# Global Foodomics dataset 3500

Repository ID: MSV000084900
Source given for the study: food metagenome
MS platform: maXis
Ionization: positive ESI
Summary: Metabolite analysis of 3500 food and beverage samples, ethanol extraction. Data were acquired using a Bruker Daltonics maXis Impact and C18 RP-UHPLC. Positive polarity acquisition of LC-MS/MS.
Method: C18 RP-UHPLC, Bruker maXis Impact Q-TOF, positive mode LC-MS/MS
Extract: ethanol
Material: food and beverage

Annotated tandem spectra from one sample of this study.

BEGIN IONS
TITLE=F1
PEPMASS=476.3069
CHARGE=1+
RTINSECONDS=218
89.0597 13 C4H9O2+
123.1152 20
133.0854 13 C6H13O3+
156.0786 15
203.0546 20 C8H11O6+
216.1250 15
260.1129 100 C11H18NO6+
286.1245 12
473.2319 8
474.2363 16
END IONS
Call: The ion is C20H46NO11+. Class: Organooxygen compounds. Estimated probability 0.93.

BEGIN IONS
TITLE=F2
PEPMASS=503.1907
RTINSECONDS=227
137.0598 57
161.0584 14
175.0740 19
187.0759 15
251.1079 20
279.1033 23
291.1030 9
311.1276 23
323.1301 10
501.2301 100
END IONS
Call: No confident match or formula.

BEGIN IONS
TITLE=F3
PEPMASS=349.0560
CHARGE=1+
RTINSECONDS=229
123.0071 50
141.0180 43 C6H5O4+
169.0127 100 C7H5O5+
170.0154 6
185.0606 7
213.0533 8
229.0512 6
243.1140 10
257.0438 6 C14H9O5+ (loss of C2H4O4)
285.0369 12
END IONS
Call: The ion is C16H13O9+. Estimated probability 0.96.
Possible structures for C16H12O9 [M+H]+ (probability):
- O=c1c(O)c(-c2cc(O)c(O)c(CO)c2)oc2cc(O)c(O)c(O)c12 13%
- other 87%

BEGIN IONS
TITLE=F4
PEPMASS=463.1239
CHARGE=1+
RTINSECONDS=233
313.0712 40 C17H13O6+
314.0766 17
343.0806 100 C18H15O7+
344.0839 19
367.0813 18 C20H15O7+ (loss of C2H8O4)
373.0905 14 C19H17O8+ (loss of C3H6O3)
409.0939 12
427.1022 34 C22H19O9+ (loss of 2 H2O)
445.1138 22 C22H21O10+ (loss of H2O)
463.1248 15 C22H23O11+ (precursor)
END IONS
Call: [M+H]+ of C22H22O11. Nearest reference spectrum Scoparin, COc1cc(-c2cc(=O)c3c(O)cc(O)c(C4OC(CO)C(O)C(O)C4O)c3o2)ccc1O; the fit is partial, so an isomer is as likely. The spectrum does not separate it from Isoscoparin (COc1cc(-c2cc(=O)c3c(O)c(C4OC(CO)C(O)C(O)C4O)c(O)cc3o2)ccc1O).

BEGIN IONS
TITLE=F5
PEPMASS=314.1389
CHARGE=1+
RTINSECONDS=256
93.0723 8
103.0535 9 C8H7+
105.0413 6
117.0332 20 C8H5O+
121.0653 80 C8H9O+ (piece *CCc1ccc(O)cc1)
122.0693 8
145.0280 95 C9H5O2+
149.0592 29 C9H9O2+ (piece *C=Cc1ccc(O)c(OC)c1)
177.0543 100 C10H9O3+ feruloyl acylium
178.0577 11
END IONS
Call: Neutral formula C18H19NO4 ([M+H]+); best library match feruloyltyramine, SMILES COc1cc(C=CC(=O)NCCc2ccc(O)cc2)ccc1O. A positional isomer or stereoisomer could give the same spectrum.

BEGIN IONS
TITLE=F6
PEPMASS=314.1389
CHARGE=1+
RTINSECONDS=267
91.0543 7 C7H7+ benzyl/tropylium
93.0702 9 C7H9+
103.0548 10 C8H7+
117.0330 19 C8H5O+
121.0645 75 C8H9O+ (piece *CCc1ccc(O)cc1)
145.0281 82 C9H5O2+
146.0321 7
149.0592 19 C9H9O2+ (piece *C=Cc1ccc(O)c(OC)c1)
177.0546 100 C10H9O3+ feruloyl acylium
178.0579 9
END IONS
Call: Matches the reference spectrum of feruloyltyramine. Formula C18H19NO4, ion [M+H]+, structure O(C)c1cc(C=CC(=O)NCCc2ccc(O)cc2)ccc1O.

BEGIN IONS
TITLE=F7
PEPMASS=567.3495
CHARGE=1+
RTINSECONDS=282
224.1039 34 C12H16O4+•
242.1139 71 C10H16N3O4+
258.1443 14 C11H20N3O4+
327.2025 62 C15H27N4O4+
355.1992 100 C18H29NO6+•
356.2000 18
426.2739 21 C25H36N3O3+
454.2648 55 C21H36N5O6+
539.3547 23 C26H47N6O6+ (loss of CO)
567.3496 29 C27H47N6O7+ (precursor)
END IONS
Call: Ion C27H47N6O7+, likely [M+H]+ of C27H46N6O7; structure open. Estimated probability 0.99.
Possible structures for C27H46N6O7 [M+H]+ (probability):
- Cyclo(glycylleucylvalylleucylprolylseryl), CC(C)CC1N=C(O)C(C(C)C)N=C(O)C(CC(C)C)N=C(O)CN=C(O)C(CO)N=C(O)C2CCCN2C1=O 9%
- CCC(C)C1NC(=O)CNC(=O)C(CO)NC(=O)C2CCCN2C(=O)C(C(C)CC)NC(=O)C(C(C)C)NC1=O (in silico) 6%
- other 85%

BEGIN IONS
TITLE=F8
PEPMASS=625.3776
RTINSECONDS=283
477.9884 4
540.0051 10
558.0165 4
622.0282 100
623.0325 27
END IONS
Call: No confident match or formula.
